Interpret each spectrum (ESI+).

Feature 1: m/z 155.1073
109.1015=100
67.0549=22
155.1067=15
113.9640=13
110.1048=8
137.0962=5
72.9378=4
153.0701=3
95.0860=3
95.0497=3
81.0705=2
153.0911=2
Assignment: Ion formula C9H15O2+; adduct and structure open. tR 7.5 min.
Assigned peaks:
67.0549: C5H7+ (loss of C4H8O2)
109.1015: C8H13+ (loss of CH2O2)
137.0962: C9H13O+ (loss of H2O)
155.1067: C9H15O2+ precursor

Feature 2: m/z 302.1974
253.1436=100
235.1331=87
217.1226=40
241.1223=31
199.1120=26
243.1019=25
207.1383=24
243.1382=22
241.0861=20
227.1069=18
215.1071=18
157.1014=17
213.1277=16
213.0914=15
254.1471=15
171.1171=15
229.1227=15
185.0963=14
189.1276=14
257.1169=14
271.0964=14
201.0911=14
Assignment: C15H28NO5+; most likely C15H24O5 as [M+NH4]+. No structure assigned. tR 7.5 min.
Assigned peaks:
157.1014: C12H13+ (loss of C3H15NO5)
171.1171: C13H15+ (loss of C2H13NO5)
185.0963: C13H13O+ (loss of C2H15NO4)
189.1276: C13H17O+ (loss of C2H11NO4)
199.1120: C14H15O+ (loss of CH13NO4)
207.1383: C13H19O2+ (loss of C2H9NO3)
213.1277: C15H17O+ (loss of H11NO4)
217.1226: C14H17O2+ (loss of CH11NO3)
235.1331: C14H19O3+ (loss of CH9NO2)
253.1436: C14H21O4+ (loss of CH7NO)

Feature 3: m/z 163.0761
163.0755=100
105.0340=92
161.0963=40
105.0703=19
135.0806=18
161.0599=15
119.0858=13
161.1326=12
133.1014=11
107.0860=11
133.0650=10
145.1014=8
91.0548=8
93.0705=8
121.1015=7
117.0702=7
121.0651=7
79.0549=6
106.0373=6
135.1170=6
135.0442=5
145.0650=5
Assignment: Ion formula C10H11O2+; adduct and structure open. tR 7.5 min.
Assigned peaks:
79.0549: C6H7+ (loss of C4H4O2)
91.0548: C7H7+ (loss of C3H4O2)
93.0705: C7H9+ (loss of C3H2O2)
105.0340: C7H5O+ (loss of C3H6O)
105.0703: C8H9+ (loss of C2H2O2)
107.0860: C8H11+ (loss of C2O2)
117.0702: C9H9+ (loss of CH2O2)
119.0858: C9H11+ (loss of CO2)
121.0651: C8H9O+ (loss of C2H2O)
133.0650: C9H9O+ (loss of CH2O)
135.0442: C8H7O2+ (loss of C2H4)
135.0806: C9H11O+ (loss of CO)
145.0650: C10H9O+ (loss of H2O)
163.0755: C10H11O2+ precursor
Ranked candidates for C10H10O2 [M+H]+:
Allyl benzoate, C=CCOC(=O)c1ccccc1 (19%)
Benzoylacetone, CC(=O)CC(=O)c1ccccc1 (10%)
cyclopropyl benzoate, O=C(OC1CC1)c1ccccc1 (6%)
not listed (65%)

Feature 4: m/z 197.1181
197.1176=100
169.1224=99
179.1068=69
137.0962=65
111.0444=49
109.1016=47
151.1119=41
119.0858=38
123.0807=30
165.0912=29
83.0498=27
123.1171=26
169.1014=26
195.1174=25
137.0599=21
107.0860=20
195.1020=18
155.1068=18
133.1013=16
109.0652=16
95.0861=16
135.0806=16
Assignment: Ion formula C11H17O3+; adduct and structure open. tR 7.6 min.
Assigned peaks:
83.0498: C5H7O+ (loss of C6H10O2)
95.0861: C7H11+ (loss of C4H6O3)
107.0860: C8H11+ (loss of C3H6O3)
109.0652: C7H9O+ (loss of C4H8O2)
109.1016: C8H13+ (loss of C3H4O3)
111.0444: C6H7O2+ (loss of C5H10O)
119.0858: C9H11+ (loss of C2H6O3)
123.0807: C8H11O+ (loss of C3H6O2)
123.1171: C9H15+ (loss of C2H2O3)
133.1013: C10H13+ (loss of CH2O2 + H2O)
135.0806: C9H11O+ (loss of C2H6O2)
137.0599: C8H9O2+ (loss of C3H8O)
137.0962: C9H13O+ (loss of C2H4O2)
151.1119: C10H15O+ (loss of CH2O2)
155.1068: C9H15O2+ (loss of C2H2O)
165.0912: C10H13O2+ (loss of CH4O)
169.1224: C10H17O2+ (loss of CO)
179.1068: C11H15O2+ (loss of H2O)
197.1176: C11H17O3+ precursor

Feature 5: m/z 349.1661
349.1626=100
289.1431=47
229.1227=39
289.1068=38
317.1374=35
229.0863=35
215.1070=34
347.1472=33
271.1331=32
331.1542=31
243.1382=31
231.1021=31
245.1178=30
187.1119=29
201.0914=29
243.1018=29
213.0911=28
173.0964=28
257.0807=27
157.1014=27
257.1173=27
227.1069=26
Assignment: No confident match or formula. tR 7.5 min.

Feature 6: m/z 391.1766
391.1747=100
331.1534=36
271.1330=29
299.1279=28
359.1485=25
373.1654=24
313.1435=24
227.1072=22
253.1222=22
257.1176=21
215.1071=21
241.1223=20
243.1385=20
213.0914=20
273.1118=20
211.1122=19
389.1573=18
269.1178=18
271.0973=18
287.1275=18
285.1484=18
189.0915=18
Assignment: Ion formula C21H27O7+; adduct and structure open. tR 7.4 min.
Assigned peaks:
189.0915: C12H13O2+
211.1122: C15H15O+ (loss of C6H12O6)
213.0914: C14H13O2+ (loss of C7H14O5)
215.1071: C14H15O2+ (loss of C7H12O5)
227.1072: C15H15O2+ (loss of C6H12O5)
241.1223: C16H17O2+ (loss of C5H10O5)
243.1385: C16H19O2+ (loss of C5H8O5)
253.1222: C17H17O2+ (loss of C4H10O5)
257.1176: C16H17O3+ (loss of C5H10O4)
269.1178: C17H17O3+ (loss of C4H10O4)
271.0973: C16H15O4+ (loss of C5H12O3)
271.1330: C17H19O3+ (loss of C4H8O4)
273.1118: C16H17O4+ (loss of C5H10O3)
285.1484: C18H21O3+ (loss of C3H6O4)
287.1275: C17H19O4+ (loss of C4H8O3)
299.1279: C18H19O4+ (loss of C3H8O3)
313.1435: C19H21O4+ (loss of C2H6O3)
331.1534: C19H23O5+ (loss of C2H4O2)
359.1485: C20H23O6+ (loss of CH4O)
373.1654: C21H25O6+ (loss of H2O)
391.1747: C21H27O7+ precursor

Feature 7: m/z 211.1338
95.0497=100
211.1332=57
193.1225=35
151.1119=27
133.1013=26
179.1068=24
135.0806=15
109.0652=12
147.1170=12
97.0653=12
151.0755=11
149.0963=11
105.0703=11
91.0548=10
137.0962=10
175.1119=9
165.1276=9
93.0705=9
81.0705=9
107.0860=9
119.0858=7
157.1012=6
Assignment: Ion formula C12H19O3+; adduct and structure open. tR 7.5 min.
Assigned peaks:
81.0705: C6H9+ (loss of C6H10O3)
91.0548: C7H7+ (loss of C5H12O3)
93.0705: C7H9+ (loss of C5H10O3)
95.0497: C6H7O+ (loss of C6H12O2)
97.0653: C6H9O+ (loss of C6H10O2)
105.0703: C8H9+ (loss of C4H10O3)
107.0860: C8H11+ (loss of C4H8O3)
109.0652: C7H9O+ (loss of C5H10O2)
119.0858: C9H11+ (loss of C3H8O3)
133.1013: C10H13+ (loss of C2H6O3)
135.0806: C9H11O+ (loss of C3H8O2)
137.0962: C9H13O+ (loss of C3H6O2)
147.1170: C11H15+ (loss of CH2O2 + H2O)
149.0963: C10H13O+ (loss of C2H6O2)
151.0755: C9H11O2+ (loss of C3H8O)
151.1119: C10H15O+ (loss of C2H4O2)
157.1012: C12H13+ (loss of 3 H2O)
165.1276: C11H17O+ (loss of CH2O2)
175.1119: C12H15O+ (loss of 2 H2O)
179.1068: C11H15O2+ (loss of CH4O)
193.1225: C12H17O2+ (loss of H2O)
211.1332: C12H19O3+ precursor

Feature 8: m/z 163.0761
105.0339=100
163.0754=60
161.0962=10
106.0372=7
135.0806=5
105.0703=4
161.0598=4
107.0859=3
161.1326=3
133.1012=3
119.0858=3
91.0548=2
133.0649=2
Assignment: Ion formula C10H11O2+; adduct and structure open. tR 7.6 min.
Assigned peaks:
105.0339: C7H5O+ (loss of C3H6O)
135.0806: C9H11O+ (loss of CO)
163.0754: C10H11O2+ precursor

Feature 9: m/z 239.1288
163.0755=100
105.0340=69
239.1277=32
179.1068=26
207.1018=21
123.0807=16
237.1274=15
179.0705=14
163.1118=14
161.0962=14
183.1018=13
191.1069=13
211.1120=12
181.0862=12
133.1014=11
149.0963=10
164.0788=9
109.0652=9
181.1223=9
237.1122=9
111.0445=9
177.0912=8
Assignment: Ion formula C13H19O4+; adduct and structure open. Class: Benzene and substituted derivatives. tR 7.5 min.
Assigned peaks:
105.0340: C7H5O+ (loss of C6H14O3)
109.0652: C7H9O+ (loss of C6H10O3)
111.0445: C6H7O2+ (loss of C7H12O2)
123.0807: C8H11O+ (loss of C5H8O3)
133.1014: C10H13+ (loss of C3H6O4)
149.0963: C10H13O+ (loss of C3H6O3)
161.0962: C11H13O+ (loss of C2H6O3)
163.0755: C10H11O2+ (loss of C3H8O2)
163.1118: C11H15O+ (loss of C2H4O3)
177.0912: C11H13O2+ (loss of C2H6O2)
179.0705: C10H11O3+ (loss of C3H8O)
179.1068: C11H15O2+ (loss of C2H4O2)
181.0862: C10H13O3+ (loss of C3H6O)
181.1223: C11H17O2+ (loss of C2H2O2)
183.1018: C10H15O3+ (loss of C3H4O)
191.1069: C12H15O2+ (loss of CH4O2)
207.1018: C12H15O3+ (loss of CH4O)
239.1277: C13H19O4+ precursor

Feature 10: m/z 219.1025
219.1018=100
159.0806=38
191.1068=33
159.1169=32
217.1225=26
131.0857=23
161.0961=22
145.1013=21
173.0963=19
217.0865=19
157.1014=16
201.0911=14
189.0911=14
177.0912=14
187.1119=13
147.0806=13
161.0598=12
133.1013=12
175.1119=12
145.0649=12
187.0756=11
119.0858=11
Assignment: Ion formula C13H15O3+; adduct and structure open. tR 7.4 min.
Assigned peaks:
119.0858: C9H11+ (loss of C4H4O3)
131.0857: C10H11+ (loss of C3H4O3)
133.1013: C10H13+ (loss of C3H2O3)
145.0649: C10H9O+ (loss of C3H6O2)
145.1013: C11H13+ (loss of C2H2O3)
147.0806: C10H11O+ (loss of C3H4O2)
157.1014: C12H13+ (loss of CH2O3)
159.0806: C11H11O+ (loss of C2H4O2)
161.0598: C10H9O2+ (loss of C3H6O)
161.0961: C11H13O+ (loss of C2H2O2)
173.0963: C12H13O+ (loss of CH2O2)
175.1119: C12H15O+ (loss of CO2)
177.0912: C11H13O2+ (loss of C2H2O)
187.0756: C12H11O2+ (loss of CH4O)
189.0911: C12H13O2+ (loss of CH2O)
191.1068: C12H15O2+ (loss of CO)
201.0911: C13H13O2+ (loss of H2O)
219.1018: C13H15O3+ precursor

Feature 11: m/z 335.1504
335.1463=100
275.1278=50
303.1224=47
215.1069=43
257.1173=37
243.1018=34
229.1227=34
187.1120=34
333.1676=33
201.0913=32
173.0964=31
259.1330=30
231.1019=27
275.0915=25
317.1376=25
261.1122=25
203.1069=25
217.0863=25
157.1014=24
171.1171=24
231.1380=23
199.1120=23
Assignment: No annotation. tR 7.5 min.

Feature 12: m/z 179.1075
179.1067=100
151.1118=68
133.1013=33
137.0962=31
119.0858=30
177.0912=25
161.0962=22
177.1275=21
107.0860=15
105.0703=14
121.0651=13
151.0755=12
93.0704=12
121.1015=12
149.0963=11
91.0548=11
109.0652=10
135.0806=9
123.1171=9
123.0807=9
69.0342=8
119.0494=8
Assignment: Ion formula C11H15O2+; adduct and structure open. tR 7.6 min.
Assigned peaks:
69.0342: C4H5O+ (loss of C7H10O)
91.0548: C7H7+ (loss of C4H8O2)
93.0704: C7H9+ (loss of C4H6O2)
105.0703: C8H9+ (loss of C3H6O2)
107.0860: C8H11+ (loss of C3H4O2)
109.0652: C7H9O+ (loss of C4H6O)
119.0494: C8H7O+ (loss of C3H8O)
119.0858: C9H11+ (loss of C2H4O2)
121.0651: C8H9O+ (loss of C3H6O)
121.1015: C9H13+ (loss of C2H2O2)
123.0807: C8H11O+ (loss of C3H4O)
123.1171: C9H15+ (loss of C2O2)
133.1013: C10H13+ (loss of CH2O2)
135.0806: C9H11O+ (loss of C2H4O)
137.0962: C9H13O+ (loss of C2H2O)
149.0963: C10H13O+ (loss of CH2O)
151.0755: C9H11O2+ (loss of C2H4)
151.1118: C10H15O+ (loss of CO)
161.0962: C11H13O+ (loss of H2O)
179.1067: C11H15O2+ precursor

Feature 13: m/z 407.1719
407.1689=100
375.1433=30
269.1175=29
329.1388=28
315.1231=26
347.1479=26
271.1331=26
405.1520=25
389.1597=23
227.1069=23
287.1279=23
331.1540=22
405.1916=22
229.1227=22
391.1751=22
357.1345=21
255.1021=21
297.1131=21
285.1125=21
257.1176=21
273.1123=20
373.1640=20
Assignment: Ion formula probably C21H27O8+. tR 7.5 min.
Assigned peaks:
227.1069: C15H15O2+ (loss of C6H12O6)
229.1227: C15H17O2+ (loss of C6H10O6)
255.1021: C16H15O3+ (loss of C5H12O5)
257.1176: C16H17O3+ (loss of C5H10O5)
269.1175: C17H17O3+ (loss of C4H10O5)
271.1331: C17H19O3+ (loss of C4H8O5)
273.1123: C16H17O4+ (loss of C5H10O4)
285.1125: C17H17O4+ (loss of C4H10O4)
287.1279: C17H19O4+ (loss of C4H8O4)
297.1131: C18H17O4+ (loss of C3H10O4)
315.1231: C18H19O5+ (loss of C3H8O3)
329.1388: C19H21O5+ (loss of C2H6O3)
331.1540: C19H23O5+ (loss of C2H4O3)
347.1479: C19H23O6+ (loss of C2H4O2)
357.1345: C20H21O6+ (loss of CH6O2)
375.1433: C20H23O7+ (loss of CH4O)
389.1597: C21H25O7+ (loss of H2O)
407.1689: C21H27O8+ precursor

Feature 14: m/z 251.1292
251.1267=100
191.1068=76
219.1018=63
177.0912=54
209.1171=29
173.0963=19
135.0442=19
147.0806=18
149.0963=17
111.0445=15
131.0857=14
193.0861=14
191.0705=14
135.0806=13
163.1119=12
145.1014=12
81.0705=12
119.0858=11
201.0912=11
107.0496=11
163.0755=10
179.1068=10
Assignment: Ion formula C14H19O4+; adduct and structure open. tR 7.4 min.
Assigned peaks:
81.0705: C6H9+ (loss of C8H10O4)
107.0496: C7H7O+ (loss of C7H12O3)
111.0445: C6H7O2+ (loss of C8H12O2)
119.0858: C9H11+ (loss of C5H8O4)
131.0857: C10H11+ (loss of C4H8O4)
135.0442: C8H7O2+ (loss of C6H12O2)
135.0806: C9H11O+ (loss of C5H8O3)
145.1014: C11H13+ (loss of C3H6O4)
147.0806: C10H11O+ (loss of C4H8O3)
149.0963: C10H13O+ (loss of C4H6O3)
163.0755: C10H11O2+ (loss of C4H8O2)
163.1119: C11H15O+ (loss of C3H4O3)
173.0963: C12H13O+ (loss of C2H6O3)
177.0912: C11H13O2+ (loss of C3H6O2)
179.1068: C11H15O2+ (loss of C3H4O2)
191.0705: C11H11O3+ (loss of C3H8O)
191.1068: C12H15O2+ (loss of C2H4O2)
193.0861: C11H13O3+ (loss of C3H6O)
201.0912: C13H13O2+ (loss of CH6O2)
209.1171: C12H17O3+ (loss of C2H2O)
219.1018: C13H15O3+ (loss of CH4O)
251.1267: C14H19O4+ precursor

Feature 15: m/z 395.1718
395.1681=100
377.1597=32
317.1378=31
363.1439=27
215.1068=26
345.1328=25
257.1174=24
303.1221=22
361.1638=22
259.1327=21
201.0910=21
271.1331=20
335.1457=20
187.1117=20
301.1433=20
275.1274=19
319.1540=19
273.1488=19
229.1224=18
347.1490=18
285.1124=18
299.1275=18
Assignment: Unknown. tR 7.4 min.

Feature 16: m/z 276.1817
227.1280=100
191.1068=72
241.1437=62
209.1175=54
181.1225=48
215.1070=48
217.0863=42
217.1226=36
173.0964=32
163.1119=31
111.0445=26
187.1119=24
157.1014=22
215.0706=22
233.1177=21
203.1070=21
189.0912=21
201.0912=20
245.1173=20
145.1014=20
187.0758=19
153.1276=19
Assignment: C13H26NO5+; most likely C13H22O5 as [M+NH4]+. No structure assigned. tR 7.4 min.
Assigned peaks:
111.0445: C6H7O2+ (loss of C7H19NO3)
145.1014: C11H13+ (loss of C2H13NO5)
153.1276: C10H17O+ (loss of C3H9NO4)
157.1014: C12H13+ (loss of CH13NO5)
163.1119: C11H15O+ (loss of C2H11NO4)
173.0964: C12H13O+ (loss of CH13NO4)
181.1225: C11H17O2+ (loss of C2H9NO3)
187.1119: C13H15O+ (loss of H11NO4)
191.1068: C12H15O2+ (loss of CH11NO3)
209.1175: C12H17O3+ (loss of CH9NO2)
227.1280: C12H19O4+ (loss of CH7NO)
241.1437: C13H21O4+ (loss of H2O + NH3)

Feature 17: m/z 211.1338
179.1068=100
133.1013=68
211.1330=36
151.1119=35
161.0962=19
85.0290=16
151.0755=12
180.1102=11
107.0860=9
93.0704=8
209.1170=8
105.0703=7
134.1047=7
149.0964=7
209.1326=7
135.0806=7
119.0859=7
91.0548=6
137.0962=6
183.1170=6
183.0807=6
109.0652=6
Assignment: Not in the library, but it fragments like Methyl jasmonate (CCC=CCC1C(=O)CCC1CC(=O)OC) offset by -14.0157 = -CH2. That gives C12H18O3 ([M+H]+). The formula is firmer than the structure. tR 7.4 min.
Assigned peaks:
91.0548: C7H7+ (loss of C5H12O3)
93.0704: C7H9+ (loss of C5H10O3)
105.0703: C8H9+ (loss of C4H10O3)
107.0860: C8H11+ (loss of C4H8O3)
109.0652: C7H9O+ (loss of C5H10O2)
119.0859: C9H11+ (loss of C3H8O3)
133.1013: C10H13+ (loss of C2H6O3)
135.0806: C9H11O+ (loss of C3H8O2)
137.0962: C9H13O+ (loss of C3H6O2)
149.0964: C10H13O+ (loss of C2H6O2)
151.0755: C9H11O2+ (loss of C3H8O)
151.1119: C10H15O+ (loss of C2H4O2)
161.0962: C11H13O+ (loss of CH6O2)
179.1068: C11H15O2+ (loss of CH4O)
211.1330: C12H19O3+ precursor

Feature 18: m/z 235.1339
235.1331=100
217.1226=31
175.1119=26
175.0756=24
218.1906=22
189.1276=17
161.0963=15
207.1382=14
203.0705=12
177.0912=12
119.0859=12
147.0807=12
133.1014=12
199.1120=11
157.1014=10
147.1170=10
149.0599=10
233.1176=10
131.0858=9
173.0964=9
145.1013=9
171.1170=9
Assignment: Ion formula C14H19O3+; adduct and structure open. tR 7.5 min.
Assigned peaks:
119.0859: C9H11+ (loss of C5H8O3)
131.0858: C10H11+ (loss of C4H8O3)
133.1014: C10H13+ (loss of C4H6O3)
145.1013: C11H13+ (loss of C3H6O3)
147.0807: C10H11O+ (loss of C4H8O2)
147.1170: C11H15+ (loss of C3H4O3)
149.0599: C9H9O2+ (loss of C5H10O)
157.1014: C12H13+ (loss of C2H6O3)
161.0963: C11H13O+ (loss of C3H6O2)
171.1170: C13H15+ (loss of CH2O2 + H2O)
173.0964: C12H13O+ (loss of C2H6O2)
175.0756: C11H11O2+ (loss of C3H8O)
175.1119: C12H15O+ (loss of C2H4O2)
177.0912: C11H13O2+ (loss of C3H6O)
189.1276: C13H17O+ (loss of CH2O2)
199.1120: C14H15O+ (loss of 2 H2O)
207.1382: C13H19O2+ (loss of CO)
217.1226: C14H17O2+ (loss of H2O)
235.1331: C14H19O3+ precursor

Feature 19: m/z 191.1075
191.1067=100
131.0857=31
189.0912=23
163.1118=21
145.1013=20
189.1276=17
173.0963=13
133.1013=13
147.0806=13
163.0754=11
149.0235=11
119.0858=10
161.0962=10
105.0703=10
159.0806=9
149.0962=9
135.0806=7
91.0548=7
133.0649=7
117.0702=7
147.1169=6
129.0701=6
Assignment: Ion formula C12H15O2+; adduct and structure open. tR 7.4 min.
Assigned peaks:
91.0548: C7H7+ (loss of C5H8O2)
105.0703: C8H9+ (loss of C4H6O2)
117.0702: C9H9+ (loss of C3H6O2)
119.0858: C9H11+ (loss of C3H4O2)
129.0701: C10H9+ (loss of C2H6O2)
131.0857: C10H11+ (loss of C2H4O2)
133.0649: C9H9O+ (loss of C3H6O)
133.1013: C10H13+ (loss of C2H2O2)
135.0806: C9H11O+ (loss of C3H4O)
145.1013: C11H13+ (loss of CH2O2)
147.0806: C10H11O+ (loss of C2H4O)
147.1169: C11H15+ (loss of CO2)
149.0962: C10H13O+ (loss of C2H2O)
159.0806: C11H11O+ (loss of CH4O)
161.0962: C11H13O+ (loss of CH2O)
163.0754: C10H11O2+ (loss of C2H4)
163.1118: C11H15O+ (loss of CO)
173.0963: C12H13O+ (loss of H2O)
191.1067: C12H15O2+ precursor

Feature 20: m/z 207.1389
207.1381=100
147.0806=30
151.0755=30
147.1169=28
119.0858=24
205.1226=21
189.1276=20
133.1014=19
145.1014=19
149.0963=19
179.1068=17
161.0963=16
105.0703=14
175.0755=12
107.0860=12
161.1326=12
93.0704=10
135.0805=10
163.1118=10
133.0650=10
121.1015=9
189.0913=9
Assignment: Ion formula C13H19O2+; adduct and structure open. tR 7.5 min.
Assigned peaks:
93.0704: C7H9+ (loss of C6H10O2)
105.0703: C8H9+ (loss of C5H10O2)
107.0860: C8H11+ (loss of C5H8O2)
119.0858: C9H11+ (loss of C4H8O2)
121.1015: C9H13+ (loss of C4H6O2)
133.0650: C9H9O+ (loss of C4H10O)
133.1014: C10H13+ (loss of C3H6O2)
135.0805: C9H11O+ (loss of C4H8O)
145.1014: C11H13+ (loss of C2H6O2)
147.0806: C10H11O+ (loss of C3H8O)
147.1169: C11H15+ (loss of C2H4O2)
149.0963: C10H13O+ (loss of C3H6O)
151.0755: C9H11O2+ (loss of C4H8)
161.0963: C11H13O+ (loss of C2H6O)
161.1326: C12H17+ (loss of CH2O2)
163.1118: C11H15O+ (loss of C2H4O)
179.1068: C11H15O2+ (loss of C2H4)
189.1276: C13H17O+ (loss of H2O)
207.1381: C13H19O2+ precursor

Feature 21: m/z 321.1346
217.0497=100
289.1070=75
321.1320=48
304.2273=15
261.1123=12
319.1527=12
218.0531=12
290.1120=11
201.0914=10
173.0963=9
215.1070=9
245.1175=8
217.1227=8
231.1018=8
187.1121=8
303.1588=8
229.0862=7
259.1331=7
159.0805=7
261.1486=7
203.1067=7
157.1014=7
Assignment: Ion formula C17H21O6+; adduct and structure open. tR 7.5 min.
Assigned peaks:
157.1014: C12H13+ (loss of C5H8O6)
159.0805: C11H11O+ (loss of C6H10O5)
173.0963: C12H13O+ (loss of C5H8O5)
187.1121: C13H15O+ (loss of C4H6O5)
201.0914: C13H13O2+ (loss of C4H8O4)
203.1067: C13H15O2+ (loss of C4H6O4)
215.1070: C14H15O2+ (loss of C3H6O4)
217.0497: C12H9O4+ (loss of C5H12O2)
217.1227: C14H17O2+ (loss of C3H4O4)
229.0862: C14H13O3+ (loss of C3H8O3)
231.1018: C14H15O3+ (loss of C3H6O3)
245.1175: C15H17O3+ (loss of C2H4O3)
259.1331: C16H19O3+ (loss of CH2O3)
261.1123: C15H17O4+ (loss of C2H4O2)
289.1070: C16H17O5+ (loss of CH4O)
321.1320: C17H21O6+ precursor

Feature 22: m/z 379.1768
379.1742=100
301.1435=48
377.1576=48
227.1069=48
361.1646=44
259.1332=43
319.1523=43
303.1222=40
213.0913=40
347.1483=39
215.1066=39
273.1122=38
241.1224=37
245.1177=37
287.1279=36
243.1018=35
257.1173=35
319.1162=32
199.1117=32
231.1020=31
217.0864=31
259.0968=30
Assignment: C20H27O7+; most likely C20H26O7 as [M+H]+. No structure assigned. tR 7.5 min.
Assigned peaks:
199.1117: C14H15O+ (loss of C6H12O6)
213.0913: C14H13O2+ (loss of C6H14O5)
215.1066: C14H15O2+ (loss of C6H12O5)
217.0864: C13H13O3+ (loss of C7H14O4)
227.1069: C15H15O2+ (loss of C5H12O5)
231.1020: C14H15O3+ (loss of C6H12O4)
241.1224: C16H17O2+ (loss of C4H10O5)
243.1018: C15H15O3+ (loss of C5H12O4)
245.1177: C15H17O3+ (loss of C5H10O4)
257.1173: C16H17O3+ (loss of C4H10O4)
259.0968: C15H15O4+ (loss of C5H12O3)
259.1332: C16H19O3+ (loss of C4H8O4)
273.1122: C16H17O4+ (loss of C4H10O3)
287.1279: C17H19O4+ (loss of C3H8O3)
301.1435: C18H21O4+ (loss of C2H6O3)
303.1222: C17H19O5+ (loss of C3H8O2)
347.1483: C19H23O6+ (loss of CH4O)
361.1646: C20H25O6+ (loss of H2O)
379.1742: C20H27O7+ precursor
Ranked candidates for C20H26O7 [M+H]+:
COC1C2OC(=O)C(C2C(C)C)C2C3OC3C3(CC(C(C)=O)C(=O)O3)C12C (in silico) (12%)
C=C(C)C1(O)OC2CC3(C)OC(=CC3=O)C(C)C(OC)C3OC(=O)C1(C)C23 (6%)
CC=C1CC2(OC1=O)C1OC1C1(O)C3C(=O)OC(C3C(C)C)C(OC)C21C (in silico) (3%)
CCC1CC2(OC1=O)C1OC1C1C3C(=O)OC(C(OC)C12C)C31OC1(C)C (in silico) (3%)
not listed (76%)

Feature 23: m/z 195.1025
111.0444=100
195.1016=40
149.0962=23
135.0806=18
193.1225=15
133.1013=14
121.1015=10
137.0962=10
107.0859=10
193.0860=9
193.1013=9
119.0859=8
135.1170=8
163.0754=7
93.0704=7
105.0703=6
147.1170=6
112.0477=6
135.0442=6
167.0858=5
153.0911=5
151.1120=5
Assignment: Ion formula C11H15O3+; adduct and structure open. tR 7.6 min.
Assigned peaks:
93.0704: C7H9+ (loss of C4H6O3)
105.0703: C8H9+ (loss of C3H6O3)
107.0859: C8H11+ (loss of C3H4O3)
111.0444: C6H7O2+ (loss of C5H8O)
119.0859: C9H11+ (loss of C2H4O3)
121.1015: C9H13+ (loss of C2H2O3)
133.1013: C10H13+ (loss of CH2O3)
135.0442: C8H7O2+ (loss of C3H8O)
135.0806: C9H11O+ (loss of C2H4O2)
137.0962: C9H13O+ (loss of C2H2O2)
149.0962: C10H13O+ (loss of CH2O2)
151.1120: C10H15O+ (loss of CO2)
153.0911: C9H13O2+ (loss of C2H2O)
163.0754: C10H11O2+ (loss of CH4O)
195.1016: C11H15O3+ precursor

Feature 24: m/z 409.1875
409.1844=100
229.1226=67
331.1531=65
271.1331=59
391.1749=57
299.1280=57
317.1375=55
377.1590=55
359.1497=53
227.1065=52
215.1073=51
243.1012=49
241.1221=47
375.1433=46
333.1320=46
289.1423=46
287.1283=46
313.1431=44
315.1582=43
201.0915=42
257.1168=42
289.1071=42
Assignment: Ion formula probably C21H29O8+. tR 7.5 min.
Assigned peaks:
201.0915: C13H13O2+
215.1073: C14H15O2+ (loss of C7H14O6)
227.1065: C15H15O2+ (loss of C6H14O6)
229.1226: C15H17O2+ (loss of C6H12O6)
241.1221: C16H17O2+ (loss of C5H12O6)
243.1012: C15H15O3+ (loss of C6H14O5)
257.1168: C16H17O3+ (loss of C5H12O5)
271.1331: C17H19O3+ (loss of C4H10O5)
287.1283: C17H19O4+ (loss of C4H10O4)
289.1071: C16H17O5+ (loss of C5H12O3)
299.1280: C18H19O4+ (loss of C3H10O4)
313.1431: C19H21O4+ (loss of C2H8O4)
315.1582: C19H23O4+ (loss of C2H6O4)
317.1375: C18H21O5+ (loss of C3H8O3)
331.1531: C19H23O5+ (loss of C2H6O3)
359.1497: C20H23O6+ (loss of CH6O2)
375.1433: C20H23O7+ (loss of CH6O)
377.1590: C20H25O7+ (loss of CH4O)
391.1749: C21H27O7+ (loss of H2O)
409.1844: C21H29O8+ precursor

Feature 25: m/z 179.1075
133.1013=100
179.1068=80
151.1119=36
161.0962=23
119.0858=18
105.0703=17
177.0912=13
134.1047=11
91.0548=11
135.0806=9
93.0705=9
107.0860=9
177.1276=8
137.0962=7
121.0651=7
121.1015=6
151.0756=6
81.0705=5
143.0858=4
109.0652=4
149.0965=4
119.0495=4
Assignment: Ion formula C11H15O2+; adduct and structure open. tR 7.5 min.
Assigned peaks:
81.0705: C6H9+ (loss of C5H6O2)
91.0548: C7H7+ (loss of C4H8O2)
93.0705: C7H9+ (loss of C4H6O2)
105.0703: C8H9+ (loss of C3H6O2)
107.0860: C8H11+ (loss of C3H4O2)
109.0652: C7H9O+ (loss of C4H6O)
119.0495: C8H7O+ (loss of C3H8O)
119.0858: C9H11+ (loss of C2H4O2)
121.0651: C8H9O+ (loss of C3H6O)
121.1015: C9H13+ (loss of C2H2O2)
133.1013: C10H13+ (loss of CH2O2)
135.0806: C9H11O+ (loss of C2H4O)
137.0962: C9H13O+ (loss of C2H2O)
143.0858: C11H11+ (loss of 2 H2O)
149.0965: C10H13O+ (loss of CH2O)
151.0756: C9H11O2+ (loss of C2H4)
151.1119: C10H15O+ (loss of CO)
161.0962: C11H13O+ (loss of H2O)
179.1068: C11H15O2+ precursor

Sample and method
Listed for the study as a whole: Synechococcus, environmental samples
Acquired on: Q Exactive HF-X
Preparation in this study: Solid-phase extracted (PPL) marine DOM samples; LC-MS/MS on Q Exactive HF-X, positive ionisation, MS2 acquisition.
Method: positive mode, MS2, Q Exactive HF-X
Study: DOM Interlab-LCMS 2021 - lab 18
Keywords: DOM, Interlab LCMS
